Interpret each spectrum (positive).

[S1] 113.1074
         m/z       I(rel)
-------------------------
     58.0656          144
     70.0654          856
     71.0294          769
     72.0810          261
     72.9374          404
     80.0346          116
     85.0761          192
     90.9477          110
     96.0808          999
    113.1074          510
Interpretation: C6H13N2+; most likely C6H12N2 as [M+H]+. No structure assigned. Elutes at 193 s.
Peaks:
  113.1074 = C6H13N2+ (precursor)
  96.0808 = C6H10N+
  85.0761 = C4H9N2+
  72.0810 = C4H10N+
  70.0654 = C4H8N+
  58.0656 = C3H8N+

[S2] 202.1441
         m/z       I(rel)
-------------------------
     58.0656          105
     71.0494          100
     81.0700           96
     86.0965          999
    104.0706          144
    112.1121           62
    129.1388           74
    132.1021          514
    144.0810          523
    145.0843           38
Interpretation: C10H20NO3+; most likely C10H19NO3 as [M+H]+. No structure assigned. Elutes at 190 s.
Peaks:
  132.1021 = C6H14NO2+
  112.1121 = C7H14N+
  104.0706 = C4H10NO2+
  86.0965 = C5H12N+
  81.0700 = C6H9+
  71.0494 = C4H7O+
  58.0656 = C3H8N+

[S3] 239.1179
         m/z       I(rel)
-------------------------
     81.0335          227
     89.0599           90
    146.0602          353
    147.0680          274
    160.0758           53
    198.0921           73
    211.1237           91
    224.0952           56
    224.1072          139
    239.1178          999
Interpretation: Composition C15H15N2O+; not identified further. Elutes at 194 s.
Peaks:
  239.1178 = C15H15N2O+ (precursor)
  224.0952 = C14H12N2O+•
  211.1237 = C14H15N2+
  198.0921 = C13H12NO+
  160.0758 = C10H10NO+
  147.0680 = C9H9NO+•
  146.0602 = C9H8NO+
  81.0335 = C5H5O+
Candidates, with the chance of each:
  3-[2-(furan-2-ylmethylamino)ethyl]-1H-indol-5-ol, Oc1ccc2[nH]cc(CCNCc3ccco3)c2c1 as [M+H-H2O]+ (0.26)
  2-anilino-2-(4-methoxyphenyl)acetonitrile, COc1ccc(C(C#N)Nc2ccccc2)cc1 as [M+H]+ (0.08)
  not listed (0.66)

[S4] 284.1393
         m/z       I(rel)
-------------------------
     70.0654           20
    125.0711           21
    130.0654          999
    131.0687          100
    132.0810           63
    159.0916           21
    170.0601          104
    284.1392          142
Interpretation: C16H17N3O2, seen as [M+H]+. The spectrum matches cyclo(L-Trp-L-Pro), O=C1NC(Cc2c[nH]c3ccccc23)C(=O)N2CCCC12 (MSI level 2). Elutes at 174 s.
Peaks:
  284.1392 = C16H18N3O2+ (precursor)
  170.0601 = C11H8NO+
  159.0916 = C10H11N2+ tryptophan immonium
  132.0810 = C9H10N+
  130.0654 = C9H8N+ indolylmethyl (quinolinium)
  125.0711 = C6H9N2O+

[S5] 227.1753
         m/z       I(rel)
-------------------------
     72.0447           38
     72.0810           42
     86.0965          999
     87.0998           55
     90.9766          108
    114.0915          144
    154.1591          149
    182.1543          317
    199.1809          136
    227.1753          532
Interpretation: Composition C12H23N2O2+; not identified further. Elutes at 193 s.
Peaks:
  227.1753 = C12H23N2O2+ (precursor)
  199.1809 = C11H23N2O+
  182.1543 = C11H20NO+
  154.1591 = C10H20N+
  114.0915 = C6H12NO+
  86.0965 = C5H12N+
  72.0810 = C4H10N+

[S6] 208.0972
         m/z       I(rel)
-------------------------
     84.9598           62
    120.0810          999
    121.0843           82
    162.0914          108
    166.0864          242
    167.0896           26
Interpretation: N-acetylphenylalanine, C11H13NO3, [M+H]+, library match (level 2). SMILES CC(=O)NC(Cc1ccccc1)C(=O)O. Elutes at 160 s.
Peaks:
  166.0864 = C9H12NO2+
  162.0914 = C10H12NO+
  120.0810 = C8H10N+ phenylalanine immonium

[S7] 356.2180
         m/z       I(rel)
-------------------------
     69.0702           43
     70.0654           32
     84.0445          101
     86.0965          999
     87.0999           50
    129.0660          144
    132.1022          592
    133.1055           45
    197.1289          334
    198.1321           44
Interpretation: Composition C17H30N3O5+; not identified further. Elutes at 178 s.
Peaks:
  197.1289 = C10H17N2O2+
  132.1022 = C6H14NO2+
  129.0660 = C5H9N2O2+
  86.0965 = C5H12N+
  84.0445 = C4H6NO+
  69.0702 = C5H9+

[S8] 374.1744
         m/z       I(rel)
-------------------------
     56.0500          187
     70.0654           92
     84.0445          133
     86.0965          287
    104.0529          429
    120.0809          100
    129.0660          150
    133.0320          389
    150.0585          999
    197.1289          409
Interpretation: Composition C16H28N3O5S+; not identified further. Elutes at 163 s.
Peaks:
  197.1289 = C10H17N2O2+
  150.0585 = C5H12NO2S+
  133.0320 = C5H9O2S+
  129.0660 = C5H9N2O2+
  120.0809 = C8H10N+
  104.0529 = C4H10NS+
  86.0965 = C5H12N+
  84.0445 = C4H6NO+
  70.0654 = C4H8N+
  56.0500 = C3H6N+

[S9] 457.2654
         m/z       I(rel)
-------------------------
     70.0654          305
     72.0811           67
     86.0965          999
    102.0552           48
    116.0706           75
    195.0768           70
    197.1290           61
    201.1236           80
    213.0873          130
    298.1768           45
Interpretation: C21H37N4O7+; most likely C21H36N4O7 as [M+H]+. No structure assigned. Elutes at 163 s.
Peaks:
  298.1768 = C14H24N3O4+
  213.0873 = C9H13N2O4+
  201.1236 = C9H17N2O3+
  197.1290 = C10H17N2O2+
  195.0768 = C9H11N2O3+
  116.0706 = C5H10NO2+
  102.0552 = C4H8NO2+
  86.0965 = C5H12N+
  72.0811 = C4H10N+
  70.0654 = C4H8N+

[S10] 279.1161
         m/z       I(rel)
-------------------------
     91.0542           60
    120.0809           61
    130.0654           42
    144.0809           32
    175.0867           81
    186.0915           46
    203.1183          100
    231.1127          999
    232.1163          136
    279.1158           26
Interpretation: C14H19N2O2S+; most likely C14H18N2O2S as [M+H]+. No structure assigned. Elutes at 179 s.
Peaks:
  279.1158 = C14H19N2O2S+ (precursor)
  231.1127 = C13H15N2O2+
  203.1183 = C12H15N2O+
  186.0915 = C12H12NO+
  175.0867 = C10H11N2O+
  130.0654 = C9H8N+
  120.0809 = C8H10N+
  91.0542 = C7H7+
Candidates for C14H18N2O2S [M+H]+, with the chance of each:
  3-benzyl-6-(2-methylsulfanylethyl)piperazine-2,5-dione, CSCCC1NC(=O)C(Cc2ccccc2)NC1=O (in silico) (0.21)
  not listed (0.79)

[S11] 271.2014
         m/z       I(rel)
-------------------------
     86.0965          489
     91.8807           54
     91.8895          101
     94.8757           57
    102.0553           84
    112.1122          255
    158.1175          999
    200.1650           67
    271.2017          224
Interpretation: C14H27N2O3+; most likely C14H26N2O3 as [M+H]+. No structure assigned. Likely class: Carboxylic acids and derivatives. Elutes at 174 s.
Peaks:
  271.2017 = C14H27N2O3+ (precursor)
  200.1650 = C11H22NO2+
  158.1175 = C8H16NO2+
  112.1122 = C7H14N+
  102.0553 = C4H8NO2+
  86.0965 = C5H12N+
Candidates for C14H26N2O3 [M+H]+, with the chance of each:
  CC(C)CC(NC(C)C(=O)NC1CCCC1)C(=O)O (0.45)
  CC(C)CC(NC(C)C(=O)N1CCCCC1)C(=O)O (0.19)
  not listed (0.36)

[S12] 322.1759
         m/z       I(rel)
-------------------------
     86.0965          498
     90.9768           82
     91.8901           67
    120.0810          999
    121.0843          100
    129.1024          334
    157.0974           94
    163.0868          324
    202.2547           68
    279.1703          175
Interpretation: C16H24N3O4+; most likely C16H23N3O4 as [M+H]+. No structure assigned. Elutes at 196 s.
Peaks:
  279.1703 = C15H23N2O3+
  163.0868 = C9H11N2O+
  157.0974 = C7H13N2O2+
  129.1024 = C6H13N2O+
  120.0810 = C8H10N+
  86.0965 = C5H12N+
Candidates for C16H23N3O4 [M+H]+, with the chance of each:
  CC(C)CC(NC(N)=O)C(=O)NC(Cc1ccccc1)C(=O)O (in silico) (0.07)
  CCC(C)C(NC(N)=O)C(=O)NC(Cc1ccccc1)C(=O)O (in silico) (0.04)
  not listed (0.89)

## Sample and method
Organism: Clostridium sporogenes
Acquired on: Q Exactive
Preparation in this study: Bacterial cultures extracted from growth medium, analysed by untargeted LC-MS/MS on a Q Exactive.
Sample metadata: time: 72 h; material: bacterial culture; strain: G000007625 | Clostridium sporogenes ATCC 15579; treatment: no bile acids (control)
Data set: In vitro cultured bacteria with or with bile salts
